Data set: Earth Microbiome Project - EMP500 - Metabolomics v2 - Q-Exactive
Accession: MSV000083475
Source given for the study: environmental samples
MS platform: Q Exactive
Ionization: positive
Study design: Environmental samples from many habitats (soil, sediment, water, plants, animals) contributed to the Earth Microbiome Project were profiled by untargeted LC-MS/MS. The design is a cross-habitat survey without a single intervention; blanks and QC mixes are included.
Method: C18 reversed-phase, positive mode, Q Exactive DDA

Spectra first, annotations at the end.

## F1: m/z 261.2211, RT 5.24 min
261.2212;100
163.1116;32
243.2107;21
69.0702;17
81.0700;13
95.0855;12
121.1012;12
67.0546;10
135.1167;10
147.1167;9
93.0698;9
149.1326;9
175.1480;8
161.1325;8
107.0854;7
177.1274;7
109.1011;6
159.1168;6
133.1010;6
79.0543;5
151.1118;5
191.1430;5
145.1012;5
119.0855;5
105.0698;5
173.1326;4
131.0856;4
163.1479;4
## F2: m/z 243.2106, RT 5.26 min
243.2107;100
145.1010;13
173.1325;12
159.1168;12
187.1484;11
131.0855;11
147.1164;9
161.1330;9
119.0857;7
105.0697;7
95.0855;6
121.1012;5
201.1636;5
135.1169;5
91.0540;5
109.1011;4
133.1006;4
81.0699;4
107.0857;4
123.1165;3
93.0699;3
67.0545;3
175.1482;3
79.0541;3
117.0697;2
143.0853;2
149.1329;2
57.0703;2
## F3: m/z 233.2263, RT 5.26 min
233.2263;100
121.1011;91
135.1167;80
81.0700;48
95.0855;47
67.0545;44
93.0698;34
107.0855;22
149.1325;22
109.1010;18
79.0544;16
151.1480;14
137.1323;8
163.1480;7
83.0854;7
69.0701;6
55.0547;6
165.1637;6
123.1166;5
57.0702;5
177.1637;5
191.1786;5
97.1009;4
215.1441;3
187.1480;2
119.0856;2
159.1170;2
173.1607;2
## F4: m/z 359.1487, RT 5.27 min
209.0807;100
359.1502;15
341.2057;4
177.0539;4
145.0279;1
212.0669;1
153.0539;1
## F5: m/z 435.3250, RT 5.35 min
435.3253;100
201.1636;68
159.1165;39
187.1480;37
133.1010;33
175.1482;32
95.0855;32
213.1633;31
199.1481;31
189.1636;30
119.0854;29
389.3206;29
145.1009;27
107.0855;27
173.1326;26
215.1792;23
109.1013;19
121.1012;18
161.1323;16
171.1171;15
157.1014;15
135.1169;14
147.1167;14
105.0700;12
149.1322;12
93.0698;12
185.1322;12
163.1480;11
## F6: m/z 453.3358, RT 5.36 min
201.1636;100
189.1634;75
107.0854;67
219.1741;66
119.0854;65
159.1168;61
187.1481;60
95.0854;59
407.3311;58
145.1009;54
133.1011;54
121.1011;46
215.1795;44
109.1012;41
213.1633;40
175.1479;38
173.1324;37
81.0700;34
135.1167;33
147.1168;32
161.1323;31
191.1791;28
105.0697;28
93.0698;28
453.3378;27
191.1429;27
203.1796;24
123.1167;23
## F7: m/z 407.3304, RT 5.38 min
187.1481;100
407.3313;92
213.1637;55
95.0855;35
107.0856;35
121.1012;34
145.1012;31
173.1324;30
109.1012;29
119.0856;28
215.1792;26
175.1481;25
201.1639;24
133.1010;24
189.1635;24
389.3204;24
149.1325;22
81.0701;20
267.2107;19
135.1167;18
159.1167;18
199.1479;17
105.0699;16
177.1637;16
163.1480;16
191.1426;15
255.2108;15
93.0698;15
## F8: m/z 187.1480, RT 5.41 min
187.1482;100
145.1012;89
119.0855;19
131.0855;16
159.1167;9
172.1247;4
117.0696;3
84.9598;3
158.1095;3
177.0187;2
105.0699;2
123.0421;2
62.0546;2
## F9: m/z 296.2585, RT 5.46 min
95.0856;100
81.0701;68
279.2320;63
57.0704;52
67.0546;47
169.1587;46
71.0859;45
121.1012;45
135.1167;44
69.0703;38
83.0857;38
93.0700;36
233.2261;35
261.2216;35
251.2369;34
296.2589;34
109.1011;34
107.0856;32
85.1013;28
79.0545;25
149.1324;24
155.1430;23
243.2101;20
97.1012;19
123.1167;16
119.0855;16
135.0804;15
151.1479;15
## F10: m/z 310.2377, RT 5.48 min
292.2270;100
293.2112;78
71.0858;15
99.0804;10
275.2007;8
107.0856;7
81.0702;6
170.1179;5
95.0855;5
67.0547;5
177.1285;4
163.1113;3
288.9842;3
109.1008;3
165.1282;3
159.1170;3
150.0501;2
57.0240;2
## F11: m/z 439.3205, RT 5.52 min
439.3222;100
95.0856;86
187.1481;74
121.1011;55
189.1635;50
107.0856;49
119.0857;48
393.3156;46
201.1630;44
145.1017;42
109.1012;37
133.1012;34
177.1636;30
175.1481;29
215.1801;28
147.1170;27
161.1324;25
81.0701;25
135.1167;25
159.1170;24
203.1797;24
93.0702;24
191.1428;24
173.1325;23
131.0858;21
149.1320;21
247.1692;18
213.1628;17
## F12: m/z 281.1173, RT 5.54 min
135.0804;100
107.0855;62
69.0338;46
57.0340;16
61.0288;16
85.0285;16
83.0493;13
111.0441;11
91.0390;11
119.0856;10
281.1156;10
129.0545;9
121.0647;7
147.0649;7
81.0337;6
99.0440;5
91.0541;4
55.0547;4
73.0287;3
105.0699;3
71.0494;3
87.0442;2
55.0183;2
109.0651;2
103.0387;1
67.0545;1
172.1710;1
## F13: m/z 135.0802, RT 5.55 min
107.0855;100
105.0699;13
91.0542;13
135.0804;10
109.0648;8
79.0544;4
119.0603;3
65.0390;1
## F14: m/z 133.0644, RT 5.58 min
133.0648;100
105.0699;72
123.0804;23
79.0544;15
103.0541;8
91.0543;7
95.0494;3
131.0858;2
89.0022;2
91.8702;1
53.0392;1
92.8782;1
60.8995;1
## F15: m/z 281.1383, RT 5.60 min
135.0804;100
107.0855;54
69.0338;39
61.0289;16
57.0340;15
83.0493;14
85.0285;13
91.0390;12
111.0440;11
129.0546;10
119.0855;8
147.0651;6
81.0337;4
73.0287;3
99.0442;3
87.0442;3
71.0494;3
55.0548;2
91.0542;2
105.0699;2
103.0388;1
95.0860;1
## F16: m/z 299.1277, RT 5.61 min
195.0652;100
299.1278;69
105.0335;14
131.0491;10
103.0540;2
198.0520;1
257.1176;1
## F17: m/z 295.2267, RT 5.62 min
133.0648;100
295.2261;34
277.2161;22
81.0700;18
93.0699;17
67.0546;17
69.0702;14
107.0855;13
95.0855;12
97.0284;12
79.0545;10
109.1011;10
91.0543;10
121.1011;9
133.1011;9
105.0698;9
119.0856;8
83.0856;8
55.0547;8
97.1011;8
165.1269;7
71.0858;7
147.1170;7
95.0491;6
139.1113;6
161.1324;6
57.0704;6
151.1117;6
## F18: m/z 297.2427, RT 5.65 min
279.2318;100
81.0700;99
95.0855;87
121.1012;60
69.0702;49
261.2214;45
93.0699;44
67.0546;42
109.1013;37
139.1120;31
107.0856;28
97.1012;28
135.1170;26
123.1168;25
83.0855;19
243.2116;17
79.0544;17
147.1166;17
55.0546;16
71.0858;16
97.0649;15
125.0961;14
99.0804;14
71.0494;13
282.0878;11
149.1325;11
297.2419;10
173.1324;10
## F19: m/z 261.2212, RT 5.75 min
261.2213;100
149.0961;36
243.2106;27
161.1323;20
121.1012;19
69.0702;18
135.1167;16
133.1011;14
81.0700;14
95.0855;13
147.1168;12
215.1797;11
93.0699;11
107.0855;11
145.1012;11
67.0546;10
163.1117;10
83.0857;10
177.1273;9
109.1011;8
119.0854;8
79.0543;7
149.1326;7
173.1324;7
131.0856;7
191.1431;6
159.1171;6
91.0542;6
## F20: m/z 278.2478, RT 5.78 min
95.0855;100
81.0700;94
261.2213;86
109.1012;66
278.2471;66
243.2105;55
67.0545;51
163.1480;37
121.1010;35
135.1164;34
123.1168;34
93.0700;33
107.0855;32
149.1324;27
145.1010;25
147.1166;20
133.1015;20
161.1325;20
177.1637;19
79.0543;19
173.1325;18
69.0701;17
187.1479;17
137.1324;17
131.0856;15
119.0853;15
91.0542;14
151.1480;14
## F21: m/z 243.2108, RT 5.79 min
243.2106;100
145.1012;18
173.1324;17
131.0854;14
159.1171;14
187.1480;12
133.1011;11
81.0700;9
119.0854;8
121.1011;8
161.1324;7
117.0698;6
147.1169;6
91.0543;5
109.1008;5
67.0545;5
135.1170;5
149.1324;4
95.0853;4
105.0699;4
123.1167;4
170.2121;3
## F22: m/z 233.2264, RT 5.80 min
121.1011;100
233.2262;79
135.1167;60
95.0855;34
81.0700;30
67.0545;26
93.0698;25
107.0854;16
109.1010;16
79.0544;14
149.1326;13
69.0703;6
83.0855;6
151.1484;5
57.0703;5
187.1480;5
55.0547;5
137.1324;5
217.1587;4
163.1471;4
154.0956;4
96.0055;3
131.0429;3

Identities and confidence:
F1 (261.2211): The ion is C18H29O+.
Fragment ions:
- 67.0546: C5H7+
- 69.0702: C5H9+
- 79.0543: C6H7+
- 81.0700: C6H9+
- 93.0698: C7H9+
- 95.0855: C7H11+
- 105.0698: C8H9+
- 107.0854: C8H11+
- 109.1011: C8H13+
- 119.0855: C9H11+
- 121.1012: C9H13+
- 131.0856: C10H11+
- 133.1010: C10H13+
- 135.1167: C10H15+
- 145.1012: C11H13+
- 147.1167: C11H15+
- 149.1326: C11H17+
- 151.1118: C10H15O+
- 159.1168: C12H15+
- 161.1325: C12H17+
- 163.1116: C11H15O+ (loss of C7H14)
- 163.1479: C12H19+ (loss of C6H10O)
- 173.1326: C13H17+ (loss of C5H12O)
- 175.1480: C13H19+ (loss of C5H10O)
- 177.1274: C12H17O+ (loss of C6H12)
- 191.1430: C13H19O+ (loss of C5H10)
- 243.2107: C18H27+ (loss of H2O)
- 261.2212: C18H29O+ precursor
F2 (243.2106): The ion is C18H27+.
Fragment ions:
- 57.0703: C4H9+
- 67.0545: C5H7+
- 79.0541: C6H7+
- 81.0699: C6H9+
- 91.0540: C7H7+
- 93.0699: C7H9+
- 95.0855: C7H11+
- 105.0697: C8H9+
- 107.0857: C8H11+
- 109.1011: C8H13+
- 117.0697: C9H9+
- 119.0857: C9H11+
- 121.1012: C9H13+
- 123.1165: C9H15+
- 131.0855: C10H11+
- 133.1006: C10H13+
- 135.1169: C10H15+
- 143.0853: C11H11+
- 145.1010: C11H13+ (loss of C7H14)
- 147.1164: C11H15+ (loss of C7H12)
- 149.1329: C11H17+ (loss of C7H10)
- 159.1168: C12H15+ (loss of C6H12)
- 161.1330: C12H17+ (loss of C6H10)
- 173.1325: C13H17+ (loss of C5H10)
- 175.1482: C13H19+ (loss of C5H8)
- 187.1484: C14H19+ (loss of C4H8)
- 201.1636: C15H21+ (loss of C3H6)
- 243.2107: C18H27+ precursor
F3 (233.2263): The ion is C17H29+.
Fragment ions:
- 55.0547: C4H7+
- 57.0702: C4H9+
- 67.0545: C5H7+
- 69.0701: C5H9+
- 79.0544: C6H7+
- 81.0700: C6H9+
- 83.0854: C6H11+
- 93.0698: C7H9+
- 95.0855: C7H11+
- 97.1009: C7H13+
- 107.0855: C8H11+
- 109.1010: C8H13+
- 121.1011: C9H13+
- 123.1166: C9H15+
- 135.1167: C10H15+ (loss of C7H14)
- 137.1323: C10H17+ (loss of C7H12)
- 149.1325: C11H17+ (loss of C6H12)
- 151.1480: C11H19+ (loss of C6H10)
- 163.1480: C12H19+ (loss of C5H10)
- 165.1637: C12H21+ (loss of C5H8)
- 177.1637: C13H21+ (loss of C4H8)
- 191.1786: C14H23+ (loss of C3H6)
- 233.2263: C17H29+ precursor
F4 (359.1487): The ion is C20H23O6+.
Structure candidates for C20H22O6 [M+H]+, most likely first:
- 0.17 5,4'-dihydroxy-7-ethoxy-3'-methoxy-6,8-dimethylflavanone, CCOc1c(C)c(O)c2c(c1C)OC(c1ccc(O)c(OC)c1)CC2=O
- 0.05 CCCCOc1cc(O)c2c(c1)OC(c1ccc(OC)c(O)c1)CC2=O
- 0.78 something else
Fragment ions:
- 209.0807: C11H13O4+
- 359.1502: C20H23O6+ precursor
F5 (435.3250): The ion is C30H43O2+. Class: Prenol lipids.
Fragment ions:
- 93.0698: C7H9+
- 95.0855: C7H11+
- 105.0700: C8H9+
- 107.0855: C8H11+
- 109.1013: C8H13+
- 119.0854: C9H11+
- 121.1012: C9H13+
- 133.1010: C10H13+
- 135.1169: C10H15+
- 145.1009: C11H13+
- 147.1167: C11H15+
- 149.1322: C11H17+
- 157.1014: C12H13+
- 159.1165: C12H15+
- 161.1323: C12H17+
- 163.1480: C12H19+
- 171.1171: C13H15+
- 173.1326: C13H17+
- 175.1482: C13H19+
- 185.1322: C14H17+
- 187.1480: C14H19+
- 189.1636: C14H21+
- 199.1481: C15H19+
- 201.1636: C15H21+
- 213.1633: C16H21+
- 215.1792: C16H23+
- 389.3206: C29H41+ (loss of CH2O2)
- 435.3253: C30H43O2+ precursor
F6 (453.3358): The ion is C30H45O3+. Class: Prenol lipids.
Fragment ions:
- 81.0700: C6H9+
- 93.0698: C7H9+
- 95.0854: C7H11+
- 105.0697: C8H9+
- 107.0854: C8H11+
- 109.1012: C8H13+
- 119.0854: C9H11+
- 121.1011: C9H13+
- 123.1167: C9H15+
- 133.1011: C10H13+
- 135.1167: C10H15+
- 145.1009: C11H13+
- 147.1168: C11H15+
- 159.1168: C12H15+
- 161.1323: C12H17+
- 173.1324: C13H17+
- 175.1479: C13H19+
- 187.1481: C14H19+
- 189.1634: C14H21+
- 191.1429: C13H19O+
- 191.1791: C14H23+
- 201.1636: C15H21+
- 203.1796: C15H23+
- 213.1633: C16H21+
- 215.1795: C16H23+
- 219.1741: C15H23O+
- 407.3311: C29H43O+ (loss of CH2O2)
- 453.3378: C30H45O3+ precursor
F7 (407.3304): The ion is C29H43O+. Class: Prenol lipids.
Fragment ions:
- 81.0701: C6H9+
- 93.0698: C7H9+
- 95.0855: C7H11+
- 105.0699: C8H9+
- 107.0856: C8H11+
- 109.1012: C8H13+
- 119.0856: C9H11+
- 121.1012: C9H13+
- 133.1010: C10H13+
- 135.1167: C10H15+
- 145.1012: C11H13+
- 149.1325: C11H17+
- 159.1167: C12H15+
- 163.1480: C12H19+
- 173.1324: C13H17+
- 175.1481: C13H19+
- 177.1637: C13H21+
- 187.1481: C14H19+
- 189.1635: C14H21+
- 191.1426: C13H19O+
- 199.1479: C15H19+
- 201.1639: C15H21+
- 213.1637: C16H21+
- 215.1792: C16H23+
- 255.2108: C19H27+
- 267.2107: C20H27+
- 389.3204: C29H41+ (loss of H2O)
- 407.3313: C29H43O+ precursor
F8 (187.1480): The ion is C14H19+.
Fragment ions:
- 119.0855: C9H11+ (loss of C5H8)
- 131.0855: C10H11+ (loss of C4H8)
- 145.1012: C11H13+ (loss of C3H6)
- 159.1167: C12H15+ (loss of C2H4)
- 187.1482: C14H19+ precursor
F9 (296.2585): The ion is C18H34NO2+.
Fragment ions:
- 57.0704: C4H9+
- 67.0546: C5H7+
- 69.0703: C5H9+
- 71.0859: C5H11+
- 79.0545: C6H7+
- 81.0701: C6H9+
- 83.0857: C6H11+
- 85.1013: C6H13+
- 93.0700: C7H9+
- 95.0856: C7H11+
- 97.1012: C7H13+
- 107.0856: C8H11+
- 109.1011: C8H13+
- 119.0855: C9H11+
- 121.1012: C9H13+
- 123.1167: C9H15+
- 135.0804: C9H11O+
- 135.1167: C10H15+
- 149.1324: C11H17+
- 151.1479: C11H19+
- 155.1430: C10H19O+
- 169.1587: C11H21O+
- 233.2261: C17H29+ (loss of CH5NO2)
- 243.2101: C18H27+ (loss of 2 H2O + NH3)
- 251.2369: C17H31O+ (loss of CH3NO)
- 261.2216: C18H29O+ (loss of H2O + NH3)
- 279.2320: C18H31O2+ (loss of NH3)
- 296.2589: C18H34NO2+ precursor
F10 (310.2377): The ion is C18H32NO3+. Another ion of the same compound would help confirm this.
Fragment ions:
- 67.0547: C5H7+
- 71.0858: C5H11+
- 81.0702: C6H9+
- 95.0855: C7H11+
- 99.0804: C6H11O+
- 107.0856: C8H11+
- 170.1179: C9H16NO2+
- 275.2007: C18H27O2+ (loss of H2O + NH3)
- 292.2270: C18H30NO2+ (loss of H2O)
- 293.2112: C18H29O3+ (loss of NH3)
F11 (439.3205): The ion is C29H43O3+.
Fragment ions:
- 81.0701: C6H9+
- 93.0702: C7H9+
- 95.0856: C7H11+
- 107.0856: C8H11+
- 109.1012: C8H13+
- 119.0857: C9H11+
- 121.1011: C9H13+
- 131.0858: C10H11+
- 133.1012: C10H13+
- 135.1167: C10H15+
- 145.1017: C11H13+
- 147.1170: C11H15+
- 149.1320: C11H17+
- 159.1170: C12H15+
- 161.1324: C12H17+
- 173.1325: C13H17+
- 175.1481: C13H19+
- 177.1636: C13H21+
- 187.1481: C14H19+
- 189.1635: C14H21+
- 191.1428: C13H19O+
- 201.1630: C15H21+
- 203.1797: C15H23+
- 213.1628: C16H21+
- 215.1801: C16H23+
- 247.1692: C16H23O2+
- 393.3156: C28H41O+ (loss of CH2O2)
- 439.3222: C29H43O3+ precursor
F12 (281.1173): Best ion formula, uncertain: C18H17O3+. Another ion of the same compound would help confirm this.
Fragment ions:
- 57.0340: C3H5O+
- 61.0288: C2H5O2+
- 69.0338: C4H5O+
- 81.0337: C5H5O+
- 83.0493: C5H7O+
- 85.0285: C4H5O2+
- 91.0390: C3H7O3+
- 99.0440: C5H7O2+
- 107.0855: C8H11+
- 111.0441: C6H7O2+
- 119.0856: C9H11+
- 121.0647: C8H9O+
- 129.0545: C6H9O3+
- 135.0804: C9H11O+
- 281.1156: C18H17O3+ precursor
F13 (135.0802): The ion is C9H11O+.
Fragment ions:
- 91.0542: C7H7+ (loss of C2H4O)
- 105.0699: C8H9+ (loss of CH2O)
- 107.0855: C8H11+ (loss of CO)
- 109.0648: C7H9O+ (loss of C2H2)
- 135.0804: C9H11O+ precursor
F14 (133.0644): The ion is C9H9O+. Class: Benzene and substituted derivatives.
Fragment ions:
- 79.0544: C6H7+ (loss of C3H2O)
- 91.0543: C7H7+ (loss of C2H2O)
- 103.0541: C8H7+ (loss of CH2O)
- 105.0699: C8H9+ (loss of CO)
- 133.0648: C9H9O+ precursor
F15 (281.1383): The ion is C15H21O5+.
Structure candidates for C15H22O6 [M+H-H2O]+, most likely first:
- 0.27 Cc1ccc(C2OC(CO)C(O)C(C(O)CO)O2)cc1C
- 0.09 Cc1ccc(C2OCC(O)C(C(O)C(O)CO)O2)cc1C
- 0.07 Cc1ccc(C2OCC(O)C(C(O)C(O)CO)O2)c(C)c1
- 0.57 something else
Fragment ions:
- 57.0340: C3H5O+
- 61.0289: C2H5O2+
- 69.0338: C4H5O+
- 81.0337: C5H5O+
- 83.0493: C5H7O+
- 85.0285: C4H5O2+
- 91.0390: C3H7O3+
- 107.0855: C8H11+
- 111.0440: C6H7O2+
- 119.0855: C9H11+
- 129.0546: C6H9O3+
- 135.0804: C9H11O+
- 147.0651: C6H11O4+
F16 (299.1277): C18H19O4+; most likely C18H18O4 as [M+H]+. No structure assigned.
Fragment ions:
- 105.0335: C7H5O+
- 131.0491: C9H7O+
- 195.0652: C10H11O4+
- 299.1278: C18H19O4+ precursor
F17 (295.2267): The ion is C18H31O3+.
Fragment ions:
- 55.0547: C4H7+
- 57.0704: C4H9+
- 67.0546: C5H7+
- 69.0702: C5H9+
- 71.0858: C5H11+
- 79.0545: C6H7+
- 81.0700: C6H9+
- 83.0856: C6H11+
- 91.0543: C7H7+
- 93.0699: C7H9+
- 95.0491: C6H7O+
- 95.0855: C7H11+
- 97.0284: C5H5O2+
- 97.1011: C7H13+
- 105.0698: C8H9+
- 107.0855: C8H11+
- 109.1011: C8H13+
- 119.0856: C9H11+
- 121.1011: C9H13+
- 133.0648: C9H9O+
- 133.1011: C10H13+
- 139.1113: C9H15O+
- 147.1170: C11H15+
- 151.1117: C10H15O+
- 161.1324: C12H17+
- 165.1269: C11H17O+
- 277.2161: C18H29O2+ (loss of H2O)
- 295.2261: C18H31O3+ precursor
F18 (297.2427): The ion is C18H33O3+.
Fragment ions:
- 55.0546: C4H7+
- 67.0546: C5H7+
- 69.0702: C5H9+
- 71.0494: C4H7O+
- 71.0858: C5H11+
- 79.0544: C6H7+
- 81.0700: C6H9+
- 83.0855: C6H11+
- 93.0699: C7H9+
- 95.0855: C7H11+
- 97.0649: C6H9O+
- 97.1012: C7H13+
- 99.0804: C6H11O+
- 107.0856: C8H11+
- 109.1013: C8H13+
- 121.1012: C9H13+
- 123.1168: C9H15+
- 125.0961: C8H13O+
- 135.1170: C10H15+
- 139.1120: C9H15O+
- 147.1166: C11H15+
- 149.1325: C11H17+
- 243.2116: C18H27+ (loss of 3 H2O)
- 261.2214: C18H29O+ (loss of 2 H2O)
- 279.2318: C18H31O2+ (loss of H2O)
- 297.2419: C18H33O3+ precursor
F19 (261.2212): The ion is C18H29O+. Class: Fatty Acyls.
Fragment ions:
- 67.0546: C5H7+
- 69.0702: C5H9+
- 79.0543: C6H7+
- 81.0700: C6H9+
- 83.0857: C6H11+
- 91.0542: C7H7+
- 93.0699: C7H9+
- 95.0855: C7H11+
- 107.0855: C8H11+
- 109.1011: C8H13+
- 119.0854: C9H11+
- 121.1012: C9H13+
- 131.0856: C10H11+
- 133.1011: C10H13+
- 135.1167: C10H15+
- 145.1012: C11H13+
- 147.1168: C11H15+
- 149.0961: C10H13O+
- 149.1326: C11H17+
- 159.1171: C12H15+
- 161.1323: C12H17+
- 163.1117: C11H15O+ (loss of C7H14)
- 173.1324: C13H17+ (loss of C5H12O)
- 177.1273: C12H17O+ (loss of C6H12)
- 191.1431: C13H19O+ (loss of C5H10)
- 215.1797: C16H23+ (loss of C2H6O)
- 243.2106: C18H27+ (loss of H2O)
- 261.2213: C18H29O+ precursor
F20 (278.2478): The ion is C18H32NO+.
Fragment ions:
- 67.0545: C5H7+
- 69.0701: C5H9+
- 79.0543: C6H7+
- 81.0700: C6H9+
- 91.0542: C7H7+
- 93.0700: C7H9+
- 95.0855: C7H11+
- 107.0855: C8H11+
- 109.1012: C8H13+
- 119.0853: C9H11+
- 121.1010: C9H13+
- 123.1168: C9H15+
- 131.0856: C10H11+
- 133.1015: C10H13+
- 135.1164: C10H15+
- 137.1324: C10H17+
- 145.1010: C11H13+
- 147.1166: C11H15+
- 149.1324: C11H17+
- 151.1480: C11H19+
- 161.1325: C12H17+
- 163.1480: C12H19+
- 177.1637: C13H21+
- 243.2105: C18H27+ (loss of H2O + NH3)
- 261.2213: C18H29O+ (loss of NH3)
- 278.2471: C18H32NO+ precursor
F21 (243.2108): The ion is C18H27+.
Fragment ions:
- 67.0545: C5H7+
- 81.0700: C6H9+
- 91.0543: C7H7+
- 95.0853: C7H11+
- 105.0699: C8H9+
- 109.1008: C8H13+
- 117.0698: C9H9+
- 119.0854: C9H11+
- 121.1011: C9H13+
- 123.1167: C9H15+
- 131.0854: C10H11+
- 133.1011: C10H13+
- 135.1170: C10H15+
- 145.1012: C11H13+ (loss of C7H14)
- 147.1169: C11H15+ (loss of C7H12)
- 149.1324: C11H17+ (loss of C7H10)
- 159.1171: C12H15+ (loss of C6H12)
- 161.1324: C12H17+ (loss of C6H10)
- 173.1324: C13H17+ (loss of C5H10)
- 187.1480: C14H19+ (loss of C4H8)
- 243.2106: C18H27+ precursor
F22 (233.2264): The ion is C17H29+.
Fragment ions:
- 55.0547: C4H7+
- 57.0703: C4H9+
- 67.0545: C5H7+
- 69.0703: C5H9+
- 79.0544: C6H7+
- 81.0700: C6H9+
- 83.0855: C6H11+
- 93.0698: C7H9+
- 95.0855: C7H11+
- 107.0854: C8H11+
- 109.1010: C8H13+
- 121.1011: C9H13+
- 135.1167: C10H15+ (loss of C7H14)
- 137.1324: C10H17+ (loss of C7H12)
- 149.1326: C11H17+ (loss of C6H12)
- 151.1484: C11H19+ (loss of C6H10)
- 163.1471: C12H19+ (loss of C5H10)
- 233.2262: C17H29+ precursor
